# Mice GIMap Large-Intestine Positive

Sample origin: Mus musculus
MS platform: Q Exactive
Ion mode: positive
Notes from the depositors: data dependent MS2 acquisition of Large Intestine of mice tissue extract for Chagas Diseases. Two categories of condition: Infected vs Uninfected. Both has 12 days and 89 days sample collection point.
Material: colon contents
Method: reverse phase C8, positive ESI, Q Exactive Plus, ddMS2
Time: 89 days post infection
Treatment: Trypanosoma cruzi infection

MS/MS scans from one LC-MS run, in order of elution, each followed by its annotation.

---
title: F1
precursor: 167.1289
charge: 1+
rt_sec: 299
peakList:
  - [56.0498, 14, "C3H6N+"]
  - [59.0606, 17, "C2H7N2+"]
  - [109.0760, 35, "C6H9N2+ loss of C2H6N2"]
  - [111.0916, 13, "C6H11N2+ loss of C2H4N2"]
  - [121.0841, 13]
  - [124.0869, 18, "C6H10N3+ loss of C2H5N"]
  - [125.0821, 100, "C5H9N4+ loss of C3H6"]
  - [126.1025, 15, "C6H12N3+ loss of C2H3N"]
  - [150.1025, 36, "C8H12N3+ loss of NH3"]
  - [167.1291, 51, "precursor"]
ID: The ion is C8H15N4+.

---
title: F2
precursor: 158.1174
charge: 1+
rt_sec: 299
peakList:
  - [56.0498, 34, "C3H6N+"]
  - [69.0700, 20, "C5H9+ loss of C3H7NO2"]
  - [70.0652, 12, "C4H8N+ loss of C4H8O2"]
  - [86.0964, 69, "C5H12N+ loss of C3H4O2"]
  - [87.0552, 18]
  - [102.0549, 24, "C4H8NO2+ loss of C4H8"]
  - [112.0757, 6, "C6H10NO+ loss of C2H6O"]
  - [112.1120, 100, "C7H14N+ loss of CH2O2"]
  - [130.1226, 7, "C7H16NO+ loss of CO"]
  - [158.1174, 25, "precursor"]
ID: C8H16NO2+; most likely C8H15NO2 as [M+H]+. No structure assigned. Likely class: Carboxylic acids and derivatives.
Candidates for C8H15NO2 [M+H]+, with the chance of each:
2-(ethenylamino)-4-methylpentanoic acid, C=CNC(CC(C)C)C(=O)O 13%
2-methyl-4-(2-methylpropyl)-1,3-oxazolidin-5-one, CC(C)CC1NC(C)OC1=O 4%
not listed 83%

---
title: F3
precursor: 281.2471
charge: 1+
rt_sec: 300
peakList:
  - [55.0546, 68, "C4H7+"]
  - [57.0701, 50, "C4H9+"]
  - [67.0543, 51, "C5H7+"]
  - [69.0700, 96, "C5H9+"]
  - [81.0699, 100, "C6H9+"]
  - [83.0854, 75, "C6H11+"]
  - [95.0854, 91, "C7H11+"]
  - [97.1012, 54, "C7H13+"]
  - [109.1012, 47, "C8H13+"]
  - [234.9992, 78]
ID: C18H32O2, [M+H]+: FA 18:2 or an isomer (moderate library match). Class: fatty acid.

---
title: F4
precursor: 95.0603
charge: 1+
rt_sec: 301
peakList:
  - [54.0342, 31, "C3H4N+ loss of C2H3N"]
  - [55.0420, 1]
  - [66.0339, 1, "C4H4N+ loss of CH3N"]
  - [67.0292, 2, "C3H3N2+ loss of C2H4"]
  - [67.0544, 3]
  - [68.0496, 27, "C4H6N+ loss of HCN"]
  - [78.0338, 5, "C5H4N+ loss of NH3"]
  - [95.0603, 100, "precursor"]
ID: The ion is C5H7N2+. Likely class: Organonitrogen compounds.

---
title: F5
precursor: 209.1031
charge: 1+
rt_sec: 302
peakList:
  - [70.0652, 62, "C4H8N+"]
  - [97.0760, 27, "C5H9N2+"]
  - [110.0713, 29, "C5H8N3+ loss of C4H5NO2"]
  - [122.0716, 35, "C6H8N3+ loss of C3H5NO2"]
  - [123.0793, 25, "C6H9N3+•"]
  - [138.1025, 28, "C7H12N3+ loss of C2HNO2"]
  - [163.0585, 70]
  - [163.0978, 100, "C8H11N4+ loss of CH2O2"]
  - [164.0822, 34, "C8H10N3O+ loss of CH3NO"]
  - [177.0545, 47]
ID: The ion is C9H13N4O2+.
Candidates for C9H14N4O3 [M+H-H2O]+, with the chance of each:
Carnosine, NCCC(=O)NC(Cc1cnc[nH]1)C(=O)O 22%
not listed 78%

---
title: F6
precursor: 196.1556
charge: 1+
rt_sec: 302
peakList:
  - [70.0651, 59, "C4H8N+"]
  - [85.0760, 49, "C4H9N2+"]
  - [111.0916, 56, "C6H11N2+ loss of C3H7N3"]
  - [112.0870, 100, "C5H10N3+ loss of C4H8N2"]
  - [114.1026, 60, "C5H12N3+ loss of C4H6N2"]
  - [138.1024, 89, "C7H12N3+ loss of C2H6N2"]
  - [153.1129, 47, "C7H13N4+ loss of C2H5N"]
  - [168.1017, 53]
  - [179.1288, 72, "C9H15N4+ loss of NH3"]
  - [196.1556, 78, "precursor"]
ID: The ion is C9H18N5+.

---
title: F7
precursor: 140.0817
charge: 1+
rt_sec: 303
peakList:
  - [56.0498, 11, "C3H6N+ loss of C3H4N2O"]
  - [57.0450, 10, "C2H5N2+ loss of C4H5NO"]
  - [58.0290, 19, "C2H4NO+ loss of C4H6N2"]
  - [95.0604, 8, "C5H7N2+ loss of CH3NO"]
  - [97.0760, 8, "C5H9N2+ loss of HNCO"]
  - [98.0713, 100, "C4H8N3+ loss of C2H2O"]
  - [99.0553, 20, "C4H7N2O+ loss of C2H3N"]
  - [122.0712, 50, "C6H8N3+ loss of H2O"]
  - [123.0918, 8]
  - [140.0817, 54, "precursor"]
ID: The ion is C6H10N3O+.

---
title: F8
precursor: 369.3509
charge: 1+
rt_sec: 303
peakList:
  - [67.0544, 29, "C5H7+"]
  - [81.0699, 52, "C6H9+"]
  - [93.0698, 27, "C7H9+"]
  - [95.0855, 52, "C7H11+"]
  - [105.0700, 27, "C8H9+"]
  - [109.1012, 49, "C8H13+"]
  - [135.1169, 38, "C10H15+"]
  - [147.1167, 56, "C11H15+"]
  - [161.1324, 39, "C12H17+"]
  - [369.3510, 100, "precursor"]
ID: The ion is C27H45+. Likely class: Steroids and steroid derivatives.

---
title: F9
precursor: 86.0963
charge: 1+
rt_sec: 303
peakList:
  - [56.0498, 2, "C3H6N+ loss of C2H6"]
  - [57.0576, 3]
  - [58.0654, 16, "C3H8N+ loss of C2H4"]
  - [68.0496, 3]
  - [69.0336, 4]
  - [69.0529, 3]
  - [69.0573, 3]
  - [69.0700, 14, "C5H9+ loss of NH3"]
  - [71.0730, 5]
  - [86.0964, 100, "precursor"]
ID: The ion is C5H12N+. Likely class: Organonitrogen compounds.

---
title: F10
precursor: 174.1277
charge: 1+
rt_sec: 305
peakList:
  - [86.0965, 8, "C5H12N+ loss of C7H4"]
  - [111.0554, 12]
  - [115.0755, 8]
  - [118.0652, 15, "C8H8N+ loss of C4H8"]
  - [132.0809, 28, "C9H10N+ loss of C3H6"]
  - [133.0632, 9]
  - [146.0602, 19]
  - [146.0964, 19, "C10H12N+ loss of C2H4"]
  - [147.0663, 9]
  - [174.1277, 100, "precursor"]
ID: The ion is C12H16N+.
Candidates, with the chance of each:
2,2,4-Trimethyl-1,2-dihydroquinoline, CC1=CC(C)(C)Nc2ccccc21 as [M+H]+ 15%
2-(1,2,3,4-tetrahydroquinolin-2-yl)propan-2-ol, CC(C)(O)C1CCc2ccccc2N1 as [M+H-H2O]+ 4%
not listed 81%

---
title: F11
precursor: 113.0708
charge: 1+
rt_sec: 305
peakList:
  - [54.0342, 22, "C3H4N+ loss of C2H5NO"]
  - [60.0447, 7, "C2H6NO+ loss of C3H3N"]
  - [69.0336, 31, "C4H5O+ loss of CH4N2"]
  - [70.0288, 21, "C3H4NO+ loss of C2H5N"]
  - [70.0652, 19, "C4H8N+ loss of HNCO"]
  - [81.0447, 8, "C4H5N2+ loss of CH4O"]
  - [83.0603, 100, "C4H7N2+ loss of CH2O"]
  - [96.0080, 11]
  - [96.0808, 16]
  - [113.0710, 23, "precursor"]
ID: C5H9N2O+; most likely C5H8N2O as [M+H]+. No structure assigned.
Candidates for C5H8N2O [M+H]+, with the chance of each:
2H-pyrimidin-1-ylmethanol, OCN1C=CC=NC1 13%
not listed 87%

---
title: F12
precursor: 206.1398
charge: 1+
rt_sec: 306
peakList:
  - [112.0869, 34, "C5H10N3+ loss of C5H6N2"]
  - [122.0714, 35, "C6H8N3+ loss of C4H8N2"]
  - [124.0871, 40, "C6H10N3+ loss of C4H6N2"]
  - [146.0600, 35]
  - [148.0867, 40, "C8H10N3+ loss of C2H6N2"]
  - [164.0932, 47, "C7H10N5+ loss of C3H6"]
  - [165.1133, 44, "C8H13N4+ loss of C2H3N"]
  - [178.0497, 34]
  - [189.1138, 37, "C10H13N4+ loss of NH3"]
  - [206.1402, 100, "precursor"]
ID: Best ion formula, uncertain: C10H16N5+.

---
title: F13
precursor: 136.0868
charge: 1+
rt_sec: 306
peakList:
  - [54.0342, 5, "C3H4N+ loss of C4H6N2"]
  - [68.0496, 16, "C4H6N+ loss of C3H4N2"]
  - [83.0602, 3, "C4H7N2+ loss of C3H3N"]
  - [91.0542, 9]
  - [95.0603, 30, "C5H7N2+ loss of C2H3N"]
  - [96.0682, 22]
  - [109.0760, 35, "C6H9N2+ loss of HCN"]
  - [118.0650, 6]
  - [119.0603, 7, "C7H7N2+ loss of NH3"]
  - [136.0868, 100, "precursor"]
ID: The ion is C7H10N3+.

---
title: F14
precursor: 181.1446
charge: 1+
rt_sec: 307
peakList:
  - [56.0498, 36, "C3H6N+"]
  - [70.0652, 56, "C4H8N+"]
  - [97.0760, 63, "C5H9N2+ loss of C4H8N2"]
  - [99.0553, 54]
  - [122.0714, 42, "C6H8N3+ loss of C3H9N"]
  - [123.0916, 59, "C7H11N2+ loss of C2H6N2"]
  - [138.1025, 59, "C7H12N3+ loss of C2H5N"]
  - [139.0978, 49, "C6H11N4+ loss of C3H6"]
  - [164.1183, 53, "C9H14N3+ loss of NH3"]
  - [181.1455, 100, "precursor"]
ID: The ion is C9H17N4+.

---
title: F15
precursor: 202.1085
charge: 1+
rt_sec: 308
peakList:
  - [93.0447, 13, "C5H5N2+"]
  - [107.0603, 10, "C6H7N2+ loss of C4H5N3"]
  - [120.0557, 27, "C6H6N3+ loss of C4H6N2"]
  - [121.0636, 10]
  - [134.0713, 15, "C7H8N3+ loss of C3H4N2"]
  - [161.0821, 100, "C8H9N4+ loss of C2H3N"]
  - [162.0899, 20, "C8H10N4+•"]
  - [175.0979, 15, "C9H11N4+ loss of HCN"]
  - [179.0929, 16]
  - [202.1088, 90, "precursor"]
ID: The ion is C10H12N5+.

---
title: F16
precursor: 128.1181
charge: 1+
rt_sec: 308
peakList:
  - [55.0545, 4]
  - [58.0654, 3, "C3H8N+ loss of C3H6N2"]
  - [59.0606, 5]
  - [70.0652, 53, "C4H8N+ loss of C2H6N2"]
  - [82.0651, 16, "C5H8N+ loss of CH6N2"]
  - [85.0760, 12, "C4H9N2+ loss of C2H5N"]
  - [86.0599, 4]
  - [100.0757, 4]
  - [111.0916, 100, "C6H11N2+ loss of NH3"]
  - [128.1181, 18, "precursor"]
ID: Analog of 2-(Piperazin-1-yl)ethanamine (NCCN1CCNCC1); mass difference -2.0157, -H2. Ion C6H14N3+, neutral C6H13N3. The formula is firmer than the structure.

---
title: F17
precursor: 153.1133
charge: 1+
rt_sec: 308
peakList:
  - [70.0652, 34, "C4H8N+ loss of C3H5N3"]
  - [71.0604, 15, "C3H7N2+ loss of C4H6N2"]
  - [85.0760, 22, "C4H9N2+ loss of C3H4N2"]
  - [95.0603, 32, "C5H7N2+ loss of C2H6N2"]
  - [110.0713, 41, "C5H8N3+ loss of C2H5N"]
  - [111.0794, 20]
  - [111.0915, 32, "C6H11N2+ loss of CH2N2"]
  - [112.0868, 100, "C5H10N3+ loss of C2H3N"]
  - [136.0869, 33, "C7H10N3+ loss of NH3"]
  - [153.1132, 93, "precursor"]
ID: The ion is C7H13N4+.

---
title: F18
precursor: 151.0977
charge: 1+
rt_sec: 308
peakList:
  - [68.0496, 18, "C4H6N+ loss of C3H5N3"]
  - [69.0448, 17, "C3H5N2+ loss of C4H6N2"]
  - [82.0651, 8, "C5H8N+ loss of C2H3N3"]
  - [83.0603, 15, "C4H7N2+ loss of C3H4N2"]
  - [109.0760, 15, "C6H9N2+ loss of CH2N2"]
  - [110.0713, 65, "C5H8N3+ loss of C2H3N"]
  - [111.0791, 100]
  - [124.0869, 21, "C6H10N3+ loss of HCN"]
  - [134.0712, 17, "C7H8N3+ loss of NH3"]
  - [151.0975, 94, "precursor"]
ID: The ion is C7H11N4+.

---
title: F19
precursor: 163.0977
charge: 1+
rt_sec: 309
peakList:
  - [54.0342, 59, "C3H4N+"]
  - [81.0447, 47, "C4H5N2+ loss of C4H6N2"]
  - [82.0525, 37]
  - [95.0603, 20, "C5H7N2+ loss of C3H4N2"]
  - [121.0760, 8, "C7H9N2+ loss of CH2N2"]
  - [122.0712, 72, "C6H8N3+ loss of C2H3N"]
  - [123.0790, 31, "C6H9N3+•"]
  - [136.0869, 27, "C7H10N3+ loss of HCN"]
  - [140.0818, 10]
  - [163.0977, 100, "precursor"]
ID: The ion is C8H11N4+.

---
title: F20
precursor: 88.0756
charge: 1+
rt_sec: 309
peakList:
  - [56.0498, 2]
  - [58.0654, 8, "C3H8N+ loss of CH2O"]
  - [60.0446, 6, "C2H6NO+ loss of C2H4"]
  - [70.0652, 52, "C4H8N+ loss of H2O"]
  - [71.0128, 3]
  - [71.0492, 3, "C4H7O+ loss of NH3"]
  - [71.0601, 3]
  - [71.0685, 10]
  - [71.0856, 3]
  - [88.0757, 100, "precursor"]
ID: C4H10NO+; most likely C4H9NO as [M+H]+. No structure assigned.
Candidates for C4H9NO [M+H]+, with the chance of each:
2-(1-Aziridinyl)ethanol, OCCN1CC1 9%
pyrrolidin-3-ol, OC1CCNC1 4%
not listed 87%

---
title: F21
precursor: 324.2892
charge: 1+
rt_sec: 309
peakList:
  - [55.0545, 6, "C4H7+"]
  - [62.0602, 100, "C2H8NO+"]
  - [67.0544, 17, "C5H7+"]
  - [69.0699, 10, "C5H9+"]
  - [79.0544, 4]
  - [81.0699, 16, "C6H9+"]
  - [95.0855, 13, "C7H11+"]
  - [109.1012, 4, "C8H13+"]
  - [306.2793, 6, "C20H36NO+ loss of H2O"]
  - [324.2894, 30, "precursor"]
ID: [M+H]+ of NAE 18:2, C20H37NO2.

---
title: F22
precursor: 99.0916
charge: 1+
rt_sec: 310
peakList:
  - [56.0498, 72, "C3H6N+ loss of C2H5N"]
  - [57.0450, 10, "C2H5N2+ loss of C3H6"]
  - [58.0290, 29]
  - [58.0654, 34, "C3H8N+ loss of C2H3N"]
  - [71.0603, 7, "C3H7N2+ loss of C2H4"]
  - [72.0444, 22]
  - [81.0447, 10]
  - [82.0288, 5]
  - [82.0651, 100, "C5H8N+ loss of NH3"]
  - [99.0917, 65, "precursor"]
ID: The ion is C5H11N2+.

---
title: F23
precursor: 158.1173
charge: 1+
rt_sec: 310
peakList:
  - [56.0498, 38, "C3H6N+"]
  - [69.0700, 20, "C5H9+ loss of C3H7NO2"]
  - [70.0652, 12, "C4H8N+ loss of C4H8O2"]
  - [86.0964, 65, "C5H12N+ loss of C3H4O2"]
  - [87.0553, 15]
  - [102.0550, 24, "C4H8NO2+ loss of C4H8"]
  - [112.0759, 6, "C6H10NO+ loss of C2H6O"]
  - [112.1120, 100, "C7H14N+ loss of CH2O2"]
  - [130.1226, 6, "C7H16NO+ loss of CO"]
  - [158.1174, 25, "precursor"]
ID: C8H16NO2+; most likely C8H15NO2 as [M+H]+. No structure assigned. Likely class: Carboxylic acids and derivatives.
Candidates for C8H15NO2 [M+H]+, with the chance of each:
2-(ethenylamino)-4-methylpentanoic acid, C=CNC(CC(C)C)C(=O)O 13%
2-methyl-4-(2-methylpropyl)-1,3-oxazolidin-5-one, CC(C)CC1NC(C)OC1=O 4%
not listed 83%

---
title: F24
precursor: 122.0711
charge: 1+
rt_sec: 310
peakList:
  - [54.0342, 8, "C3H4N+ loss of C3H4N2"]
  - [68.0496, 3, "C4H6N+ loss of C2H2N2"]
  - [70.0652, 1]
  - [81.0447, 16, "C4H5N2+ loss of C2H3N"]
  - [82.0525, 7]
  - [94.0649, 1]
  - [95.0603, 13, "C5H7N2+ loss of HCN"]
  - [105.0447, 3, "C6H5N2+ loss of NH3"]
  - [105.0697, 3]
  - [122.0712, 100, "precursor"]
ID: The ion is C6H8N3+.

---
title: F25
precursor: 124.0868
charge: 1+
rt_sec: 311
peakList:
  - [54.0341, 2, "C3H4N+ loss of C3H6N2"]
  - [56.0498, 3, "C3H6N+ loss of C3H4N2"]
  - [70.0653, 1, "C4H8N+ loss of C2H2N2"]
  - [80.0495, 4, "C5H6N+ loss of CH4N2"]
  - [81.0447, 5, "C4H5N2+ loss of C2H5N"]
  - [83.0604, 12, "C4H7N2+ loss of C2H3N"]
  - [96.0444, 2]
  - [97.0760, 3, "C5H9N2+ loss of HCN"]
  - [107.0604, 6, "C6H7N2+ loss of NH3"]
  - [124.0869, 100, "precursor"]
ID: The ion is C6H10N3+.

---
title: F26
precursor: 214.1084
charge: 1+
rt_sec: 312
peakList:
  - [70.0652, 19, "C4H8N+"]
  - [95.0856, 19]
  - [132.0560, 21, "C7H6N3+ loss of C4H6N2"]
  - [134.0713, 17, "C7H8N3+ loss of C4H4N2"]
  - [146.0714, 22, "C8H8N3+ loss of C3H4N2"]
  - [169.0975, 10]
  - [173.0823, 58, "C9H9N4+ loss of C2H3N"]
  - [174.0896, 21, "C9H10N4+•"]
  - [187.0974, 10, "C10H11N4+ loss of HCN"]
  - [214.1090, 100, "precursor"]
ID: The ion is C11H12N5+.

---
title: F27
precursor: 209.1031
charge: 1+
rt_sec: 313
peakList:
  - [70.0652, 49, "C4H8N+"]
  - [97.0760, 34, "C5H9N2+"]
  - [111.0551, 28, "C5H7N2O+ loss of C4H6N2O"]
  - [111.0917, 25, "C6H11N2+ loss of C3H2N2O2"]
  - [122.0711, 35, "C6H8N3+ loss of C3H5NO2"]
  - [123.0794, 27, "C6H9N3+•"]
  - [163.0586, 48]
  - [163.0977, 100, "C8H11N4+ loss of CH2O2"]
  - [164.0818, 45, "C8H10N3O+ loss of CH3NO"]
  - [177.0541, 35, "C8H7N3O2+•"]
ID: The ion is C9H13N4O2+.
Candidates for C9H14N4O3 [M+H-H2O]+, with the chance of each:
Carnosine, NCCC(=O)NC(Cc1cnc[nH]1)C(=O)O 22%
not listed 78%

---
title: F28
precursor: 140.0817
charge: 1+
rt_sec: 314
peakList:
  - [56.0498, 12, "C3H6N+ loss of C3H4N2O"]
  - [57.0450, 10, "C2H5N2+ loss of C4H5NO"]
  - [58.0290, 17, "C2H4NO+ loss of C4H6N2"]
  - [82.0651, 7, "C5H8N+ loss of CH2N2O"]
  - [95.0603, 7, "C5H7N2+ loss of CH3NO"]
  - [97.0760, 8, "C5H9N2+ loss of HNCO"]
  - [98.0713, 100, "C4H8N3+ loss of C2H2O"]
  - [99.0553, 18, "C4H7N2O+ loss of C2H3N"]
  - [122.0712, 51, "C6H8N3+ loss of H2O"]
  - [140.0817, 53, "precursor"]
ID: The ion is C6H10N3O+.

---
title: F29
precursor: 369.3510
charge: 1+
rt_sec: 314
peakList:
  - [69.0700, 25, "C5H9+"]
  - [81.0699, 54, "C6H9+"]
  - [93.0698, 24, "C7H9+"]
  - [95.0855, 48, "C7H11+"]
  - [109.1012, 42, "C8H13+"]
  - [133.1010, 24, "C10H13+"]
  - [135.1168, 31, "C10H15+"]
  - [147.1168, 47, "C11H15+"]
  - [161.1324, 34, "C12H17+"]
  - [369.3510, 100, "precursor"]
ID: The ion is C27H45+. Likely class: Steroids and steroid derivatives.

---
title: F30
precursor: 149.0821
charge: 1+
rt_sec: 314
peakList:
  - [67.0292, 22, "C3H3N2+ loss of C4H6N2"]
  - [68.0497, 4, "C4H6N+ loss of C3H3N3"]
  - [81.0448, 11, "C4H5N2+ loss of C3H4N2"]
  - [106.0400, 9, "C5H4N3+ loss of C2H5N"]
  - [107.0604, 6, "C6H7N2+ loss of CH2N2"]
  - [108.0557, 10, "C5H6N3+ loss of C2H3N"]
  - [108.0686, 5, "C6H8N2+•"]
  - [122.0712, 33, "C6H8N3+ loss of HCN"]
  - [140.0819, 6]
  - [149.0820, 100, "precursor"]
ID: The ion is C7H9N4+.
